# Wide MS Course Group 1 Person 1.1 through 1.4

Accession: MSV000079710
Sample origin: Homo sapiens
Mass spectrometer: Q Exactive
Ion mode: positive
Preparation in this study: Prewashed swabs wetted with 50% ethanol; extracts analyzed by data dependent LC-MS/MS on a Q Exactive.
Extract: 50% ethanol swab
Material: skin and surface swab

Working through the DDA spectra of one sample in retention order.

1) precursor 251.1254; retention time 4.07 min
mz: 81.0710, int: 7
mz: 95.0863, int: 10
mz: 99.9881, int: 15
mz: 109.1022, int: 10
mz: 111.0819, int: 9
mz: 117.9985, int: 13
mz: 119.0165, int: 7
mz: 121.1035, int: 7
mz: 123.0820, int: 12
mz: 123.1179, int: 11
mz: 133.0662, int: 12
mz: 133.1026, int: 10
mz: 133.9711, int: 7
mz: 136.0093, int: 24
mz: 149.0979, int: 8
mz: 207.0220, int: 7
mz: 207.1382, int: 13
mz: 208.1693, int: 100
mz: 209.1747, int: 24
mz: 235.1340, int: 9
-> Not annotated.

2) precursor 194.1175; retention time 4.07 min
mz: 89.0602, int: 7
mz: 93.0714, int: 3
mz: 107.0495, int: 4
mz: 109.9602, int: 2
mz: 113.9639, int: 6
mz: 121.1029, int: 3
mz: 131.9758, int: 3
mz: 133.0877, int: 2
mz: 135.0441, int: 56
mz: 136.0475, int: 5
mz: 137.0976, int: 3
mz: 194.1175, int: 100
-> Composition C11H16NO2+; not identified further.
Assigned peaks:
- 194.1175 precursor
- 135.0441 C8H7O2+ loss of C3H9N
- 107.0495 C7H7O+ loss of C4H9NO

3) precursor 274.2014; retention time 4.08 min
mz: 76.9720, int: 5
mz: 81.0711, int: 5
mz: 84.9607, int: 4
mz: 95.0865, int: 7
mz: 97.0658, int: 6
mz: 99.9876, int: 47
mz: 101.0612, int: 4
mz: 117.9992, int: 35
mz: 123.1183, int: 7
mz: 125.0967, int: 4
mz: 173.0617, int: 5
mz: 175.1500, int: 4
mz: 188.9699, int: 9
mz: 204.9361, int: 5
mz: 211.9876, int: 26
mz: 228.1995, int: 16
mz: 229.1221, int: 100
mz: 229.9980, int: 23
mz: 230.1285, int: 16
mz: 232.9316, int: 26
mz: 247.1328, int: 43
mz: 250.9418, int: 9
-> No annotation.

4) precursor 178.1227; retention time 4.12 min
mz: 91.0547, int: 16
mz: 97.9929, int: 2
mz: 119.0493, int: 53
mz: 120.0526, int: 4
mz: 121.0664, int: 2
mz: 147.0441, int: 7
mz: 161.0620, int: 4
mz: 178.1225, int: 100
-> Composition C11H16NO+; not identified further.
Assigned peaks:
- 178.1225 precursor
- 119.0493 C8H7O+ loss of C3H9N
- 91.0547 C7H7+ loss of C4H9NO

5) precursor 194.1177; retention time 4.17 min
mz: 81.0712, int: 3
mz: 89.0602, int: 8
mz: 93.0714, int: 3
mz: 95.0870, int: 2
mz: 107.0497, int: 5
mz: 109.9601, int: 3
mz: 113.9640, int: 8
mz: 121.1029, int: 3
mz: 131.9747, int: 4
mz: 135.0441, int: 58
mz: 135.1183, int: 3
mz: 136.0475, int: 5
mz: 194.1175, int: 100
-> Composition C11H16NO2+; not identified further.
Assigned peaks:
- 194.1175 precursor
- 135.0441 C8H7O2+ loss of C3H9N
- 107.0497 C7H7O+ loss of C4H9NO

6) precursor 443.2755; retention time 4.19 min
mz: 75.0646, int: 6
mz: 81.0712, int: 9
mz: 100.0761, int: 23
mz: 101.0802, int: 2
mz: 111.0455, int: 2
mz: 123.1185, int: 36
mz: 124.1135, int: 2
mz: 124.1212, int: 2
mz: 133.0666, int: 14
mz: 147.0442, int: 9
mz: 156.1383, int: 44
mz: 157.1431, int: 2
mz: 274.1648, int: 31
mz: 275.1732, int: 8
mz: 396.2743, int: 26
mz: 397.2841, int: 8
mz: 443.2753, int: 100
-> No confident match or formula.

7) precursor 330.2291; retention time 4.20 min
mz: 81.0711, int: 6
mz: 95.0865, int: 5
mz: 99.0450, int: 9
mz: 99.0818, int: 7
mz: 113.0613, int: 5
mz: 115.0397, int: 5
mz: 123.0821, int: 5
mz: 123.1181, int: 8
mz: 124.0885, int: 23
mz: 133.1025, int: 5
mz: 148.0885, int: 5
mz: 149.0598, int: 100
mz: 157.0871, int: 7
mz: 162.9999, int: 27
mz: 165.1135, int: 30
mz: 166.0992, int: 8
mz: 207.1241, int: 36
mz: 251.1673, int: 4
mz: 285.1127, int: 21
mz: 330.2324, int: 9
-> No annotation.

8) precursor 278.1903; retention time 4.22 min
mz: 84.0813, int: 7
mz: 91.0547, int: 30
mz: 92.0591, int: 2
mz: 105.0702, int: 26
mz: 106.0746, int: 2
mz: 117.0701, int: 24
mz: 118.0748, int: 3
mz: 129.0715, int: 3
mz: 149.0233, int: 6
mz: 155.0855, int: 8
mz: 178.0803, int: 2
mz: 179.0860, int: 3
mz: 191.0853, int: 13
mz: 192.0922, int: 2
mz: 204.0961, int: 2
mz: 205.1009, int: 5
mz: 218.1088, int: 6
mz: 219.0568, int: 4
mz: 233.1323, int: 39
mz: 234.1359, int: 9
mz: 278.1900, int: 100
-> Composition C20H24N+; not identified further. Likely class: Dibenzocycloheptenes.
Assigned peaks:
- 278.1900 precursor
- 233.1323 C18H17+ loss of C2H7N
- 218.1088 C17H14+•
- 205.1009 C16H13+ loss of C4H11N
- 191.0853 C15H11+ loss of C5H13N
- 179.0860 C14H11+ loss of C6H13N
- 155.0855 C12H11+
- 117.0701 C9H9+
- 105.0702 C8H9+
- 91.0547 C7H7+
- 84.0813 C5H10N+

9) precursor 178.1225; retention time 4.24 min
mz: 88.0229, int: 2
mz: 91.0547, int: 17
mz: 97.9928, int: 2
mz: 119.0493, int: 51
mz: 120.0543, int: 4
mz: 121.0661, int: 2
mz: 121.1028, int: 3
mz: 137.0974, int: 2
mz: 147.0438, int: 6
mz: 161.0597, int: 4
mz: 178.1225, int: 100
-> Composition C11H16NO+; not identified further.
Assigned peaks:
- 178.1225 precursor
- 137.0974 C9H13O+ loss of C2H3N
- 121.0661 C8H9O+ loss of C3H7N
- 119.0493 C8H7O+ loss of C3H9N
- 91.0547 C7H7+ loss of C4H9NO

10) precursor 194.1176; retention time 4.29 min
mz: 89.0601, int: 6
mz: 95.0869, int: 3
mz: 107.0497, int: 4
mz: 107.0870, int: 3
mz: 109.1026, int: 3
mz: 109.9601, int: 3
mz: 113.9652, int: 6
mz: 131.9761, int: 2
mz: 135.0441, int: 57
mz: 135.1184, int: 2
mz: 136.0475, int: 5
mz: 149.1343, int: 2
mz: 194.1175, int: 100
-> Composition C11H16NO2+; not identified further.
Assigned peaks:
- 194.1175 precursor
- 135.0441 C8H7O2+ loss of C3H9N
- 107.0497 C7H7O+ loss of C4H9NO

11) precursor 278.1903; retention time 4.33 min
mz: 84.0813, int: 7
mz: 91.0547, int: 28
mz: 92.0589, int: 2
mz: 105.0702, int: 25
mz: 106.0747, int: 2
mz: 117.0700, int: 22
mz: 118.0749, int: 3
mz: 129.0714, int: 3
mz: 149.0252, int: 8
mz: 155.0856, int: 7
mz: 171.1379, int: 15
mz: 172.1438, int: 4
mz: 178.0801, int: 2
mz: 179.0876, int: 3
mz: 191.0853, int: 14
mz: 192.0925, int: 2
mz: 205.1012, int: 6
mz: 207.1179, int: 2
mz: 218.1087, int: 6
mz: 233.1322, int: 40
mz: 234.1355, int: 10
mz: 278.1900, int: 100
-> Composition C20H24N+; not identified further. Likely class: Dibenzocycloheptenes.
Assigned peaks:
- 278.1900 precursor
- 233.1322 C18H17+ loss of C2H7N
- 218.1087 C17H14+•
- 207.1179 C16H15+ loss of C4H9N
- 205.1012 C16H13+ loss of C4H11N
- 191.0853 C15H11+ loss of C5H13N
- 155.0856 C12H11+
- 117.0700 C9H9+
- 105.0702 C8H9+
- 91.0547 C7H7+
- 84.0813 C5H10N+

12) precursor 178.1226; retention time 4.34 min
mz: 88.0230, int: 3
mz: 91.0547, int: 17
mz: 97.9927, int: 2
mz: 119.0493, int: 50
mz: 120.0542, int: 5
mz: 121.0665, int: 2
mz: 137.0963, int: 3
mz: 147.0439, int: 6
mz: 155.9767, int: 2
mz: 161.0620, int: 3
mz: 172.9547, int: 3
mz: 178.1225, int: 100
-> Composition C11H16NO+; not identified further.
Assigned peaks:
- 178.1225 precursor
- 137.0963 C9H13O+ loss of C2H3N
- 119.0493 C8H7O+ loss of C3H9N
- 91.0547 C7H7+ loss of C4H9NO

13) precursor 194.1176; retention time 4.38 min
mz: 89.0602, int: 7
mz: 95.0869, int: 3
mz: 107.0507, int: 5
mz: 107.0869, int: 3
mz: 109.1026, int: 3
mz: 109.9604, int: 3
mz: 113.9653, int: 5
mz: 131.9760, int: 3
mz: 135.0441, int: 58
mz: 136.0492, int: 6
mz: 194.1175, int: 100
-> Composition C11H16NO2+; not identified further.
Assigned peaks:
- 194.1175 precursor
- 135.0441 C8H7O2+ loss of C3H9N

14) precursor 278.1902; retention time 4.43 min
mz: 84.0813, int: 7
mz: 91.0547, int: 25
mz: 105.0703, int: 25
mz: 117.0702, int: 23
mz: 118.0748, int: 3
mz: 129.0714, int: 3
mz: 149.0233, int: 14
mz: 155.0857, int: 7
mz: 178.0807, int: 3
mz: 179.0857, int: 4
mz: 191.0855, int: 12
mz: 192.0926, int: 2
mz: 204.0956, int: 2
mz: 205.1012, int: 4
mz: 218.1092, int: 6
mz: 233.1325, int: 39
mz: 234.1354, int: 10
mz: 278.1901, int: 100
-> Composition C20H24N+; not identified further.
Assigned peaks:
- 278.1901 precursor
- 233.1325 C18H17+ loss of C2H7N
- 218.1092 C17H14+•
- 205.1012 C16H13+ loss of C4H11N
- 191.0855 C15H11+ loss of C5H13N
- 179.0857 C14H11+ loss of C6H13N
- 155.0857 C12H11+
- 117.0702 C9H9+
- 105.0703 C8H9+
- 91.0547 C7H7+
- 84.0813 C5H10N+

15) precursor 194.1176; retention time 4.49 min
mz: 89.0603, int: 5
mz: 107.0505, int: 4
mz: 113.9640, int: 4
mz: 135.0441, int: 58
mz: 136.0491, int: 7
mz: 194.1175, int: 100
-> Composition C11H16NO2+; not identified further.
Assigned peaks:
- 194.1175 precursor
- 135.0441 C8H7O2+ loss of C3H9N

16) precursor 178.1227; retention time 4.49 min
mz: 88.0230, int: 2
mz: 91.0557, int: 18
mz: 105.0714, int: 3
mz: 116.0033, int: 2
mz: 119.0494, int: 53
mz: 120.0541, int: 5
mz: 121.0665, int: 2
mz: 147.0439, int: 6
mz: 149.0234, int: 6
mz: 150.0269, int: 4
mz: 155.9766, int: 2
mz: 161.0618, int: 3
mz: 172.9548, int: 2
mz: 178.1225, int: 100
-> Composition C11H16NO+; not identified further.
Assigned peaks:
- 178.1225 precursor
- 119.0494 C8H7O+ loss of C3H9N

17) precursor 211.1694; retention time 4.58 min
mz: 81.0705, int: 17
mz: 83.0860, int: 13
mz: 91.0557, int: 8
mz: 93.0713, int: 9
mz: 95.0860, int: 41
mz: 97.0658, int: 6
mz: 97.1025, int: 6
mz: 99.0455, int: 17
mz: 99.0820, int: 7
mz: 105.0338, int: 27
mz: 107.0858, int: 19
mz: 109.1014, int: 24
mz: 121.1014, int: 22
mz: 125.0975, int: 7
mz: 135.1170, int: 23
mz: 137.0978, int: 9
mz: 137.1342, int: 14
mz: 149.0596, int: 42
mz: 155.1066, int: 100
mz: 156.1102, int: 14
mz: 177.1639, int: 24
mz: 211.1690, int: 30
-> Likely formula C13H22O2 ([M+H]+, ion C13H23O2+).
Assigned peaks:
- 211.1690 precursor
- 155.1066 C9H15O2+ loss of C4H8
- 135.1170 C10H15+ loss of C3H8O2
- 121.1014 C9H13+ loss of C4H10O2
- 109.1014 C8H13+
- 107.0858 C8H11+
- 97.0658 C6H9O+
- 95.0860 C7H11+
- 83.0860 C6H11+
- 81.0705 C6H9+

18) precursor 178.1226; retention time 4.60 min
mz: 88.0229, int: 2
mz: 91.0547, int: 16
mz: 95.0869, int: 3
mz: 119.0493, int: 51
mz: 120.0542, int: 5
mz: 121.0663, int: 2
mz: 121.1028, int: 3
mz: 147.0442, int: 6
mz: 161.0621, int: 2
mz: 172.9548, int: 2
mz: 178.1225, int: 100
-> Composition C11H16NO+; not identified further.
Assigned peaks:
- 178.1225 precursor
- 119.0493 C8H7O+ loss of C3H9N
- 91.0547 C7H7+ loss of C4H9NO

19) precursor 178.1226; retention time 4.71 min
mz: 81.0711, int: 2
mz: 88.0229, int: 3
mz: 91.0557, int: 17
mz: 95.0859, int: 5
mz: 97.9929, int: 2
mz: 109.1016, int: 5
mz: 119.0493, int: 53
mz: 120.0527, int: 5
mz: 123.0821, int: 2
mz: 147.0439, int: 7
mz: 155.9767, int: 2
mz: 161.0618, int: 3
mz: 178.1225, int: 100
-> Composition C11H16NO+; not identified further.
Assigned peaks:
- 178.1225 precursor
- 119.0493 C8H7O+ loss of C3H9N
- 109.1016 C8H13+ loss of C3H3NO
- 95.0859 C7H11+ loss of C4H5NO

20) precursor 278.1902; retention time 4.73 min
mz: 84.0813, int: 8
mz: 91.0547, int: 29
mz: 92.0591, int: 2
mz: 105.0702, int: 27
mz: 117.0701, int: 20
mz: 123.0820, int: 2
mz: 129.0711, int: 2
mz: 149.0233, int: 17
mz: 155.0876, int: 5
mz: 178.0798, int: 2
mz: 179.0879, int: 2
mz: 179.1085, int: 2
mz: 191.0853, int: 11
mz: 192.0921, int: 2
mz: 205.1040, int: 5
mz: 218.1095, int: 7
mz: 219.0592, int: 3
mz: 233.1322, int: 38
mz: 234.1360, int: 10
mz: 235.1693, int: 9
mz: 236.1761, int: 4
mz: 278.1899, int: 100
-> Composition C20H24N+; not identified further.
Assigned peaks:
- 278.1899 precursor
- 233.1322 C18H17+ loss of C2H7N
- 218.1095 C17H14+•
- 191.0853 C15H11+ loss of C5H13N
- 129.0711 C10H9+
- 117.0701 C9H9+
- 105.0702 C8H9+
- 91.0547 C7H7+
- 84.0813 C5H10N+
